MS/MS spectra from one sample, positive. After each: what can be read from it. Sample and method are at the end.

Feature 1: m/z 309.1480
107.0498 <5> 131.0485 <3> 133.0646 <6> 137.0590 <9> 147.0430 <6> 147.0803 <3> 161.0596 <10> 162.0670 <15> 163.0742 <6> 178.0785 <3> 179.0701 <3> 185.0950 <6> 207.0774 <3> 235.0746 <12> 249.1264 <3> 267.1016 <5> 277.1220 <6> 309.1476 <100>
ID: The ion is C20H21O3+. Retention 280 s.
Annotated peaks: 309.1476 = C20H21O3+ (precursor) | 277.1220 = C19H17O2+ (CH4O lost) | 267.1016 = C17H15O3+ (C3H6 lost) | 249.1264 = C18H17O+ (C2H4O2 lost) | 235.0746 = C16H11O2+ (C4H10O lost) | 185.0950 = C13H13O+ (C7H8O2 lost) | 179.0701 = C10H11O3+ (C10H10 lost) | 178.0785 = C14H10+• | 163.0742 = C10H11O2+ (C10H10O lost) | 162.0670 = C10H10O2+• | 161.0596 = C10H9O2+ (C10H12O lost) | 147.0803 = C10H11O+ (C10H10O2 lost) | 147.0430 = C9H7O2+ (C11H14O lost) | 137.0590 = C8H9O2+ (C12H12O lost) | 133.0646 = C9H9O+ (C11H12O2 lost) | 131.0485 = C9H7O+ (C11H14O2 lost) | 107.0498 = C7H7O+

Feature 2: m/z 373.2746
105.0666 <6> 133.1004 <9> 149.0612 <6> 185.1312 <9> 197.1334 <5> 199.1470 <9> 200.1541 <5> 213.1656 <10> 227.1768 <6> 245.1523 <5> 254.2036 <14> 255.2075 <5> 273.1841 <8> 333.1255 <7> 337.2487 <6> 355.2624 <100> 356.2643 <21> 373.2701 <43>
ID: The ion is C24H37O3+. Class: Steroids and steroid derivatives. Retention 273 s.
Annotated peaks: 373.2701 = C24H37O3+ (precursor) | 355.2624 = C24H35O2+ (H2O lost) | 273.1841 = C18H25O2+ (C6H12O lost) | 254.2036 = C19H26+• | 245.1523 = C16H21O2+ (C8H16O lost) | 199.1470 = C15H19+ (C9H18O3 lost) | 185.1312 = C14H17+ (C10H20O3 lost) | 133.1004 = C10H13+

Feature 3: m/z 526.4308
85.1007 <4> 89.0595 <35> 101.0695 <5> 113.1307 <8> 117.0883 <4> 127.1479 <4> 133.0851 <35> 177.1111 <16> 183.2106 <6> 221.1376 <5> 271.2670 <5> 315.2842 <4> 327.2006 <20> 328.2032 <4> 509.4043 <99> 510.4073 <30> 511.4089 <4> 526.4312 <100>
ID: Ion C27H60NO8+, likely [M+NH4]+ of C27H56O8; structure open. Retention 399 s.
Structure candidates for C27H56O8 [M+NH4]+, most likely first: 0.23 CCCCCCCCCCCCCOCCOCCOCCOCCOCCOCCOCCO | 0.16 CC(C)CCCCCCCCCCOCCOCCOCCOCCOCCOCCOCCO | 0.61 not listed
Annotated peaks: 526.4312 = C27H60NO8+ (precursor) | 509.4043 = C27H57O8+ (NH3 lost) | 327.2006 = C14H31O8+ (C13H29N lost) | 183.2106 = C13H27+ | 85.1007 = C6H13+

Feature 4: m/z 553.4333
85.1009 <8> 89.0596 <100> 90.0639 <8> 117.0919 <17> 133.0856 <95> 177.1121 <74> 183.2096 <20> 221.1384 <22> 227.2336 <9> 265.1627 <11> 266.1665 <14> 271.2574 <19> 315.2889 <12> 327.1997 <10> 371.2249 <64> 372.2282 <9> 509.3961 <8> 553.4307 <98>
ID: Ion C29H61O9+, likely [M+H]+ of C29H60O9; structure open. Class: Organooxygen compounds. Retention 406 s.
Structure candidates for C29H60O9 [M+H]+, most likely first: 0.36 CCCCCCCCCCCCCOCCOCCOCCOCCOCCOCCOCCOCCO | 0.05 CC(C)CCCCCCCCCCOCCOCCOCCOCCOCCOCCOCCOCCO | 0.59 not listed
Annotated peaks: 553.4307 = C29H61O9+ (precursor) | 371.2249 = C16H35O9+ (C13H26 lost) | 327.1997 = C14H31O8+ | 315.2889 = C19H39O3+ | 265.1627 = C12H25O6+ | 221.1384 = C10H21O5+ | 183.2096 = C13H27+ | 177.1121 = C8H17O4+ | 133.0856 = C6H13O3+ | 89.0596 = C4H9O2+ | 85.1009 = C6H13+

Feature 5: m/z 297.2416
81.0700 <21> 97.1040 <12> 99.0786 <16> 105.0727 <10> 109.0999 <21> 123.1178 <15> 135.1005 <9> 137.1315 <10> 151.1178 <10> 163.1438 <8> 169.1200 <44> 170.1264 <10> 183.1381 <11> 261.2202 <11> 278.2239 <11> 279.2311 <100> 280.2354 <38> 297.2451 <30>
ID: The ion is C18H33O3+. Retention 375 s.
Annotated peaks: 297.2451 = C18H33O3+ (precursor) | 279.2311 = C18H31O2+ (H2O lost) | 278.2239 = C18H30O2+• | 261.2202 = C18H29O+ (2 H2O lost) | 183.1381 = C11H19O2+ (C7H14O lost) | 137.1315 = C10H17+ (C8H16O3 lost) | 135.1005 = C6H15O3+ (C12H18 lost) | 81.0700 = C6H9+

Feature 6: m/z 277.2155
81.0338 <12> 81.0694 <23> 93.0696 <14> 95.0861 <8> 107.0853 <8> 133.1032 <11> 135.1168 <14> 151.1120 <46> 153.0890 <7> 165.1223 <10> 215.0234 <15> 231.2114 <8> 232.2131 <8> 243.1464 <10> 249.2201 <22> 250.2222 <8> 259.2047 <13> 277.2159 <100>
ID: The ion is C18H29O2+. Retention 361 s.
Annotated peaks: 277.2159 = C18H29O2+ (precursor) | 259.2047 = C18H27O+ (H2O lost) | 249.2201 = C17H29O+ (CO lost) | 231.2114 = C17H27+ (CH2O2 lost) | 151.1120 = C10H15O+ (C8H14O lost) | 135.1168 = C10H15+ (C8H14O2 lost) | 107.0853 = C8H11+ (C10H18O2 lost) | 95.0861 = C7H11+ (C11H18O2 lost) | 93.0696 = C7H9+ (C11H20O2 lost) | 81.0694 = C6H9+ (C12H20O2 lost) | 81.0338 = C5H5O+ (C13H24O lost)

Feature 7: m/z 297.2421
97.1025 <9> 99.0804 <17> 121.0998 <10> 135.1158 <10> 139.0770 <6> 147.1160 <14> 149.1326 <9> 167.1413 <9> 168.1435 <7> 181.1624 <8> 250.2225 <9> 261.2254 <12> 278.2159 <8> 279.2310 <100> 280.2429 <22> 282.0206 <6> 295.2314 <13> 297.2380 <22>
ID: The ion is C18H33O3+. Retention 304 s.
Annotated peaks: 279.2310 = C18H31O2+ (H2O lost) | 149.1326 = C11H17+ (C7H16O3 lost) | 147.1160 = C11H15+ (C7H18O3 lost) | 135.1158 = C10H15+ (C8H18O3 lost) | 99.0804 = C6H11O+ (C12H22O2 lost)

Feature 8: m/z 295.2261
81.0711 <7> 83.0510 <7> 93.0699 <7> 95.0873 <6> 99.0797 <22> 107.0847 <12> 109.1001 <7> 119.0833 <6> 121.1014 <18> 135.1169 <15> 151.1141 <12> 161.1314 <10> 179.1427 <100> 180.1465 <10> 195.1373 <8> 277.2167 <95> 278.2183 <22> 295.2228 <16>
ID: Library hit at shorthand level: FA 18:3;O | C18H30O3 | [M+H]+. Only the carbons, unsaturation and extra oxygens of the chain are known. Retention 356 s.
Annotated peaks: 277.2167 = C18H29O2+ (H2O lost) | 195.1373 = C12H19O2+ (C6H12O lost) | 179.1427 = C12H19O+ (C6H12O2 lost) | 161.1314 = C12H17+ (C6H14O3 lost) | 135.1169 = C10H15+ (C8H16O3 lost) | 121.1014 = C9H13+ (C9H18O3 lost) | 109.1001 = C8H13+ (C10H18O3 lost) | 107.0847 = C8H11+ (C10H20O3 lost) | 99.0797 = C6H11O+ (C12H20O2 lost) | 93.0699 = C7H9+

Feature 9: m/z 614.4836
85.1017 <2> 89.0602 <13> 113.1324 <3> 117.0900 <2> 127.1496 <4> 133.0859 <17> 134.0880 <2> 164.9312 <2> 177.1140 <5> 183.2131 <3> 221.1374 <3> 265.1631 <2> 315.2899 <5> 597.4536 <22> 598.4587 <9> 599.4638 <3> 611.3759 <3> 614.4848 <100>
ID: The ion is C31H68NO10+. Class: Organooxygen compounds. Retention 392 s.
Annotated peaks: 614.4848 = C31H68NO10+ (precursor) | 597.4536 = C31H65O10+ (NH3 lost) | 315.2899 = C19H39O3+ | 265.1631 = C12H25O6+ | 221.1374 = C10H21O5+ | 177.1140 = C11H15NO+• | 133.0859 = C6H13O3+ | 117.0900 = C6H13O2+ | 113.1324 = C8H17+ | 89.0602 = C4H9O2+ | 85.1017 = C6H13+

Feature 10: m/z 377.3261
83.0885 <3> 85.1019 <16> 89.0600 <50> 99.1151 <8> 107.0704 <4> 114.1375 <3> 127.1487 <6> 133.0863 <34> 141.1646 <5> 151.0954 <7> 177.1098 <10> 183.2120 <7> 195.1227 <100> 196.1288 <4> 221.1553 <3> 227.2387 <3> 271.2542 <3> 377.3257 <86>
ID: Ion C21H45O5+, likely [M+H]+ of C21H44O5; structure open. Class: Organooxygen compounds. Retention 402 s.
Structure candidates for C21H44O5 [M+H]+, most likely first: 0.43 2-[2-[2-(2-tridecoxyethoxy)ethoxy]ethoxy]ethanol, CCCCCCCCCCCCCOCCOCCOCCOCCO | 0.05 2-[2-[2-[2-(11-methyldodecoxy)ethoxy]ethoxy]ethoxy]ethanol, CC(C)CCCCCCCCCCOCCOCCOCCOCCO | 0.52 not listed
Annotated peaks: 377.3257 = C21H45O5+ (precursor) | 195.1227 = C8H19O5+ (C13H26 lost) | 151.0954 = C6H15O4+ | 141.1646 = C10H21+ | 127.1487 = C9H19+ | 107.0704 = C4H11O3+ | 85.1019 = C6H13+

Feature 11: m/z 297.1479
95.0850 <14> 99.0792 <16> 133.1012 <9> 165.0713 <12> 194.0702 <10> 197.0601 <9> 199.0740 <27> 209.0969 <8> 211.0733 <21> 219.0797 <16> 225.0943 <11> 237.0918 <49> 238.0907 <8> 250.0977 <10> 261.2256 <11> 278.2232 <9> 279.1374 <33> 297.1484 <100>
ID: The ion is C19H21O3+. Retention 282 s.
Annotated peaks: 297.1484 = C19H21O3+ (precursor) | 279.1374 = C19H19O2+ (H2O lost) | 250.0977 = C17H14O2+• | 237.0918 = C16H13O2+ (C3H8O lost) | 219.0797 = C16H11O+ (C3H10O2 lost) | 209.0969 = C15H13O+ (C4H8O2 lost) | 199.0740 = C13H11O2+ (C6H10O lost) | 197.0601 = C13H9O2+ (C6H12O lost) | 133.1012 = C10H13+ (C9H8O3 lost) | 95.0850 = C7H11+

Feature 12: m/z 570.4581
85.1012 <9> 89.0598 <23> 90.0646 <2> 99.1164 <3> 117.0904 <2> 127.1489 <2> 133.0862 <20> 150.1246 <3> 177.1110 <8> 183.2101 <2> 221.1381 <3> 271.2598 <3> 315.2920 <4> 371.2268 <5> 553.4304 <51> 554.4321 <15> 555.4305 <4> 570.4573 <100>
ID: Ion C29H64NO9+, likely [M+NH4]+ of C29H60O9; structure open. Retention 399 s.
Structure candidates for C29H60O9 [M+NH4]+, most likely first: 0.33 CCCCCCCCCCCCCOCCOCCOCCOCCOCCOCCOCCOCCO | 0.07 CC(C)CCCCCCCCCCOCCOCCOCCOCCOCCOCCOCCOCCO | 0.60 not listed
Annotated peaks: 570.4573 = C29H64NO9+ (precursor) | 553.4304 = C29H61O9+ (NH3 lost) | 371.2268 = C16H35O9+ (C13H29N lost) | 221.1381 = C10H21O5+ | 183.2101 = C13H27+ | 177.1110 = C8H17O4+ | 133.0862 = C6H13O3+ | 127.1489 = C9H19+ | 99.1164 = C7H15+ | 89.0598 = C4H9O2+ | 85.1012 = C6H13+

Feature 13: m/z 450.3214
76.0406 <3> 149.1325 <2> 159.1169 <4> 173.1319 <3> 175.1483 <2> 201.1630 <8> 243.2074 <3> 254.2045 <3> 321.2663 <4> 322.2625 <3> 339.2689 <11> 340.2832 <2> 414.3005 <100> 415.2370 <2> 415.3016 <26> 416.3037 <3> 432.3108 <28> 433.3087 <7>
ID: Formula C26H43NO5, ion [M+H]+. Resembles Glycoursodeoxycholic acid (OC1CCC2(C)C(C1)CC(O)C1C2CCC2(C)C(C(C)CCC(=O)NCC(=O)O)CCC12) but not peak for peak; possibly an isomer. Alternative with the same formula: Glycohyodeoxycholic acid (CC(CCC(=O)NCC(=O)O)C1CCC2C3CC(O)C4CC(O)CCC4(C)C3CCC12C). Retention 277 s.
Annotated peaks: 432.3108 = C26H42NO4+ (H2O lost) | 414.3005 = C26H40NO3+ (2 H2O lost) | 339.2689 = C24H35O+ (C2H9NO4 lost) | 201.1630 = C15H21+ | 175.1483 = C13H19+ | 173.1319 = C13H17+

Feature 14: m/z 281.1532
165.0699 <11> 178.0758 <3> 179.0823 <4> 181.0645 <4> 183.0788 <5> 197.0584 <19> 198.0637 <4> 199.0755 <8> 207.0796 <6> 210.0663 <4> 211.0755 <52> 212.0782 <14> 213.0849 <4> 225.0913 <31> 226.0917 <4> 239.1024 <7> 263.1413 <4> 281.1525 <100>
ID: The ion is C19H21O2+. Retention 262 s.
Annotated peaks: 281.1525 = C19H21O2+ (precursor) | 263.1413 = C19H19O+ (H2O lost) | 225.0913 = C15H13O2+ (C4H8 lost) | 211.0755 = C14H11O2+ (C5H10 lost) | 207.0796 = C15H11O+ (C4H10O lost) | 199.0755 = C13H11O2+ (C6H10 lost) | 197.0584 = C13H9O2+ (C6H12 lost) | 181.0645 = C13H9O+ (C6H12O lost) | 165.0699 = C13H9+ (C6H12O2 lost)

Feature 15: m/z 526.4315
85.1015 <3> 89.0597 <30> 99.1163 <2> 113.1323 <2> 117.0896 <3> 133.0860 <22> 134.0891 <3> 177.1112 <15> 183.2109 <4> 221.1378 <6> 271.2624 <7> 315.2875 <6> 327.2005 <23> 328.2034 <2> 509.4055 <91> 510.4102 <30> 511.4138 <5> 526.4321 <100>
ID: Ion C27H60NO8+, likely [M+NH4]+ of C27H56O8; structure open. Class: Organooxygen compounds. Retention 406 s.
Structure candidates for C27H56O8 [M+NH4]+, most likely first: 0.23 CCCCCCCCCCCCCOCCOCCOCCOCCOCCOCCOCCO | 0.16 CC(C)CCCCCCCCCCOCCOCCOCCOCCOCCOCCOCCO | 0.61 not listed
Annotated peaks: 526.4321 = C27H60NO8+ (precursor) | 509.4055 = C27H57O8+ (NH3 lost) | 327.2005 = C14H31O8+ (C13H29N lost) | 271.2624 = C17H35O2+ | 183.2109 = C13H27+

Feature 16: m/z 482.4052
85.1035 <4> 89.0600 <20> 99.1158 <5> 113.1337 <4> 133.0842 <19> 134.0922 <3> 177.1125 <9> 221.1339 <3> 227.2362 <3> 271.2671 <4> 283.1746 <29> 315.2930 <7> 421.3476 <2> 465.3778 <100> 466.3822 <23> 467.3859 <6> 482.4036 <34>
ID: The ion is C25H56NO7+. Another ion of the same compound would help confirm this. Retention 400 s.
Annotated peaks: 482.4036 = C25H56NO7+ (precursor) | 465.3778 = C25H53O7+ (NH3 lost) | 283.1746 = C12H27O7+ (C13H29N lost) | 99.1158 = C7H15+

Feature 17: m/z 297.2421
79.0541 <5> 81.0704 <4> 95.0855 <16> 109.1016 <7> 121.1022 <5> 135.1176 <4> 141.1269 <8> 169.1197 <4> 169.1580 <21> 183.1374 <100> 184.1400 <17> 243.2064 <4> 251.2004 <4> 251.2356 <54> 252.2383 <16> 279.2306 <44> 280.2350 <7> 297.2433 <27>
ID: The ion is C18H33O3+. Retention 376 s.
Annotated peaks: 297.2433 = C18H33O3+ (precursor) | 279.2306 = C18H31O2+ (H2O lost) | 251.2356 = C17H31O+ (CH2O2 lost) | 251.2004 = C16H27O2+ (C2H6O lost) | 183.1374 = C11H19O2+ (C7H14O lost) | 169.1580 = C11H21O+ (C7H12O2 lost) | 141.1269 = C9H17O+ (C9H16O2 lost) | 135.1176 = C10H15+ (C8H18O3 lost) | 109.1016 = C8H13+ (C10H20O3 lost) | 95.0855 = C7H11+ | 81.0704 = C6H9+ | 79.0541 = C6H7+

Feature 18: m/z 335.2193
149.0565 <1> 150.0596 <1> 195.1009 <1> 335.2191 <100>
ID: The ion is C18H32NaO4+. Retention 307 s.
Annotated peaks: 335.2191 = C18H32NaO4+ (precursor) | 195.1009 = C11H15O3+ (C7H17NaO lost) | 149.0565 = C7H10NaO2+ (C11H22O2 lost)

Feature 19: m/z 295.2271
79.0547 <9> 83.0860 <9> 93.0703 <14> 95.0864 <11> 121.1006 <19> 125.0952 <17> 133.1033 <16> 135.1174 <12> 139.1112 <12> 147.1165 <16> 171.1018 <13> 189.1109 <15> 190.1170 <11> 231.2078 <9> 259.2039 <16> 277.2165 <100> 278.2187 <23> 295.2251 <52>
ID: The ion is C18H31O3+. Retention 307 s.
Annotated peaks: 295.2251 = C18H31O3+ (precursor) | 277.2165 = C18H29O2+ (H2O lost) | 259.2039 = C18H27O+ (2 H2O lost) | 171.1018 = C9H15O3+ (C9H16 lost) | 147.1165 = C11H15+ (C7H16O3 lost) | 139.1112 = C9H15O+ (C9H16O2 lost) | 135.1174 = C10H15+ (C8H16O3 lost) | 125.0952 = C8H13O+ (C10H18O2 lost) | 121.1006 = C9H13+ (C9H18O3 lost) | 95.0864 = C7H11+ | 93.0703 = C7H9+ | 83.0860 = C6H11+ | 79.0547 = C6H7+

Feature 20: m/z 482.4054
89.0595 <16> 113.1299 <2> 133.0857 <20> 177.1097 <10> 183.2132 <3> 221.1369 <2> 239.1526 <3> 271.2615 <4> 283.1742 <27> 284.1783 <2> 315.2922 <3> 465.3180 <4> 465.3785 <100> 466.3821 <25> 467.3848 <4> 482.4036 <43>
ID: Ion C25H56NO7+, likely [M+NH4]+ of C25H52O7; structure open. Retention 407 s.
Structure candidates for C25H52O7 [M+NH4]+, most likely first: 0.33 CCCCCCCCCCCCCOCCOCCOCCOCCOCCOCCO | 0.15 CC(C)CCCCCCCCCCOCCOCCOCCOCCOCCOCCO | 0.52 not listed
Annotated peaks: 482.4036 = C25H56NO7+ (precursor) | 465.3785 = C25H53O7+ (NH3 lost) | 283.1742 = C12H27O7+ (C13H29N lost)

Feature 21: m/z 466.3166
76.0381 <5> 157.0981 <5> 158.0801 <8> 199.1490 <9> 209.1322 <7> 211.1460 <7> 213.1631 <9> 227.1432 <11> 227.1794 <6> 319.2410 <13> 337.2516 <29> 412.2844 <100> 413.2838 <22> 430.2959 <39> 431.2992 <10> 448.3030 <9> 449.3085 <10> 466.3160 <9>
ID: [M+H]+ of glycocholic acid (C26H43NO6); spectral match. CC(CCC(=O)NCC(=O)O)C1CCC2C3C(O)CC4CC(O)CCC4(C)C3CC(O)C12C. Retention 246 s.
Annotated peaks: 466.3160 = C26H44NO6+ (precursor) | 448.3030 = C26H42NO5+ (H2O lost) | 430.2959 = C26H40NO4+ (2 H2O lost) | 412.2844 = C26H38NO3+ (3 H2O lost) | 337.2516 = C24H33O+ (C2H11NO5 lost) | 319.2410 = C24H31+ (C2H13NO6 lost) | 227.1794 = C17H23+ | 227.1432 = C16H19O+ | 213.1631 = C16H21+ | 209.1322 = C16H17+ | 199.1490 = C15H19+ | 158.0801 = C7H12NO3+

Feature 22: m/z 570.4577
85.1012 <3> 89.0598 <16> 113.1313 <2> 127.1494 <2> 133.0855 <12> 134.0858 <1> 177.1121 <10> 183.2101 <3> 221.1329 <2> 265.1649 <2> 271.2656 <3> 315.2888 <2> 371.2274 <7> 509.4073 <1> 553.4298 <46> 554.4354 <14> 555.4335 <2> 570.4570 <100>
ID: Ion C29H64NO9+, likely [M+NH4]+ of C29H60O9; structure open. Class: Organooxygen compounds. Retention 404 s.
Structure candidates for C29H60O9 [M+NH4]+, most likely first: 0.33 CCCCCCCCCCCCCOCCOCCOCCOCCOCCOCCOCCOCCO | 0.07 CC(C)CCCCCCCCCCOCCOCCOCCOCCOCCOCCOCCOCCO | 0.60 not listed
Annotated peaks: 570.4570 = C29H64NO9+ (precursor) | 553.4298 = C29H61O9+ (NH3 lost) | 371.2274 = C16H35O9+ (C13H29N lost) | 183.2101 = C13H27+ | 177.1121 = C8H17O4+ | 133.0855 = C6H13O3+ | 89.0598 = C4H9O2+ | 85.1012 = C6H13+

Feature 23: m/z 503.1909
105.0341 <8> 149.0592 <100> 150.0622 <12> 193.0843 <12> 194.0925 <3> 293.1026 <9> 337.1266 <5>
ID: Ion C26H31O10+, likely [M+H]+ of C26H30O10; structure open. Retention 325 s.
Structure candidates for C26H30O10 [M+H]+, most likely first: 0.22 O=C(CCC(=O)OCCOCCOC(=O)c1ccccc1)OCCOCCOC(=O)c1ccccc1 (in silico) | 0.78 not listed
Annotated peaks: 337.1266 = C17H21O7+ (C9H10O3 lost) | 293.1026 = C15H17O6+ | 149.0592 = C9H9O2+ | 105.0341 = C7H5O+

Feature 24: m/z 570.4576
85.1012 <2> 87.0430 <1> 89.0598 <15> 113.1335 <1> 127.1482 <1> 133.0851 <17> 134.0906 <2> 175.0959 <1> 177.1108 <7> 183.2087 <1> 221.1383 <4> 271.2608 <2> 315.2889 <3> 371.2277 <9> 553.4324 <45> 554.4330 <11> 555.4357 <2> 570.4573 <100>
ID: Ion C29H64NO9+, likely [M+NH4]+ of C29H60O9; structure open. Class: Organooxygen compounds. Retention 405 s.
Structure candidates for C29H60O9 [M+NH4]+, most likely first: 0.33 CCCCCCCCCCCCCOCCOCCOCCOCCOCCOCCOCCOCCO | 0.07 CC(C)CCCCCCCCCCOCCOCCOCCOCCOCCOCCOCCOCCO | 0.60 not listed
Annotated peaks: 570.4573 = C29H64NO9+ (precursor) | 553.4324 = C29H61O9+ (NH3 lost) | 371.2277 = C16H35O9+ (C13H29N lost) | 221.1383 = C10H21O5+ | 133.0851 = C6H13O3+ | 89.0598 = C4H9O2+ | 85.1012 = C6H13+

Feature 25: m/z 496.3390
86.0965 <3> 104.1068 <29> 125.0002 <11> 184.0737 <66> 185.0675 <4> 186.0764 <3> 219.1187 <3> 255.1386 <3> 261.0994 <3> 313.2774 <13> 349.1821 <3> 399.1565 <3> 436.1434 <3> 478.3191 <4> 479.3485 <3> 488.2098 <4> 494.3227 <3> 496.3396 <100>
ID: Lipid: LPC 16:0 (C24H50NO7P, [M+H]+). Retention 345 s.
Annotated peaks: 496.3396 = C24H51NO7P+ (precursor) | 313.2774 = C22H35N+• | 255.1386 = C17H19O2+ | 184.0737 = C5H15NO4P+ | 125.0002 = C2H6O4P+ | 104.1068 = C5H14NO+ | 86.0965 = C5H12N+

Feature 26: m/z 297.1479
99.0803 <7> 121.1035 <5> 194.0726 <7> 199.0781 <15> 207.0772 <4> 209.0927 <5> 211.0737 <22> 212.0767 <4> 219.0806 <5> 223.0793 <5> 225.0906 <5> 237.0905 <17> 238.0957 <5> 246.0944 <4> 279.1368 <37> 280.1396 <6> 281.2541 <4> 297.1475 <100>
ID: The ion is C19H21O3+. Retention 282 s.
Annotated peaks: 297.1475 = C19H21O3+ (precursor) | 279.1368 = C19H19O2+ (H2O lost) | 237.0905 = C16H13O2+ (C3H8O lost) | 225.0906 = C15H13O2+ (C4H8O lost) | 219.0806 = C16H11O+ (C3H10O2 lost) | 194.0726 = C14H10O+• | 99.0803 = C6H11O+ (C13H10O2 lost)

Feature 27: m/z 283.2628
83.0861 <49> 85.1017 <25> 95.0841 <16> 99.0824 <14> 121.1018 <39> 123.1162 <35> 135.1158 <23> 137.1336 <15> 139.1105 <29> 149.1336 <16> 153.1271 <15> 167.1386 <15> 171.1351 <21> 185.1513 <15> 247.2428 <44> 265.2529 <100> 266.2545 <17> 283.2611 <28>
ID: The ion is C18H35O2+. Retention 383 s.
Structure candidates for C18H34O2 [M+H]+, most likely first: 0.07 5-tetradecyloxolan-2-one, CCCCCCCCCCCCCCC1CCC(=O)O1 | 0.05 6-tridecyloxan-2-one, CCCCCCCCCCCCCC1CCCC(=O)O1 | 0.88 not listed
Annotated peaks: 283.2611 = C18H35O2+ (precursor) | 265.2529 = C18H33O+ (H2O lost) | 247.2428 = C18H31+ (2 H2O lost) | 153.1271 = C10H17O+ (C8H18O lost) | 135.1158 = C10H15+ (C8H20O2 lost) | 123.1162 = C9H15+ (C9H20O2 lost) | 121.1018 = C9H13+ (C9H22O2 lost) | 85.1017 = C6H13+ (C12H22O2 lost) | 83.0861 = C6H11+

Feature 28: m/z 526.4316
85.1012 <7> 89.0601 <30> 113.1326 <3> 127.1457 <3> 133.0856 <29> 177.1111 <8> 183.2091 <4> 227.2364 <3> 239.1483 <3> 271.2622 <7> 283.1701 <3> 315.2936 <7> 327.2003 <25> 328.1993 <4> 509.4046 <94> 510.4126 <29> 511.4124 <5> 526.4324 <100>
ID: Ion C27H60NO8+, likely [M+NH4]+ of C27H56O8; structure open. Retention 400 s.
Structure candidates for C27H56O8 [M+NH4]+, most likely first: 0.23 CCCCCCCCCCCCCOCCOCCOCCOCCOCCOCCOCCO | 0.16 CC(C)CCCCCCCCCCOCCOCCOCCOCCOCCOCCOCCO | 0.61 not listed
Annotated peaks: 526.4324 = C27H60NO8+ (precursor) | 509.4046 = C27H57O8+ (NH3 lost) | 327.2003 = C14H31O8+ (C13H29N lost) | 271.2622 = C17H35O2+ | 85.1012 = C6H13+

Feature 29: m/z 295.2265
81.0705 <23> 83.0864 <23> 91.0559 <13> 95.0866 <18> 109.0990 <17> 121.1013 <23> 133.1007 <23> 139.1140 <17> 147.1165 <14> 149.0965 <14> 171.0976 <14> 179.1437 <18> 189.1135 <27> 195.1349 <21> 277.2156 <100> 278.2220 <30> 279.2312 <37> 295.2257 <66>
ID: The ion is C18H31O3+. Retention 308 s.
Annotated peaks: 295.2257 = C18H31O3+ (precursor) | 278.2220 = C18H30O2+• | 277.2156 = C18H29O2+ (H2O lost) | 179.1437 = C12H19O+ (C6H12O2 lost) | 149.0965 = C10H13O+ (C8H18O2 lost) | 147.1165 = C11H15+ (C7H16O3 lost) | 133.1007 = C10H13+ (C8H18O3 lost) | 121.1013 = C9H13+ (C9H18O3 lost) | 83.0864 = C6H11+ | 81.0705 = C6H9+

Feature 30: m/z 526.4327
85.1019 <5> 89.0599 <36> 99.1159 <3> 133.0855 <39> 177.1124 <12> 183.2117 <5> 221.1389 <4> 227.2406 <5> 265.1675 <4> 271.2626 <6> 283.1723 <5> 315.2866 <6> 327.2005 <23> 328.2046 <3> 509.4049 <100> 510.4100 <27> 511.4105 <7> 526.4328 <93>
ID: Ion C27H60NO8+, likely [M+NH4]+ of C27H56O8; structure open. Class: Organooxygen compounds. Retention 405 s.
Structure candidates for C27H56O8 [M+NH4]+, most likely first: 0.23 CCCCCCCCCCCCCOCCOCCOCCOCCOCCOCCOCCO | 0.16 CC(C)CCCCCCCCCCOCCOCCOCCOCCOCCOCCOCCO | 0.61 not listed
Annotated peaks: 526.4328 = C27H60NO8+ (precursor) | 509.4049 = C27H57O8+ (NH3 lost) | 327.2005 = C14H31O8+ (C13H29N lost) | 271.2626 = C17H35O2+ | 85.1019 = C6H13+

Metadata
Organism: Homo sapiens
Instrument: maXis
This injection: material: feces
Study: Danone fermentation study
Keywords: fecal, fermentation, fermented foods
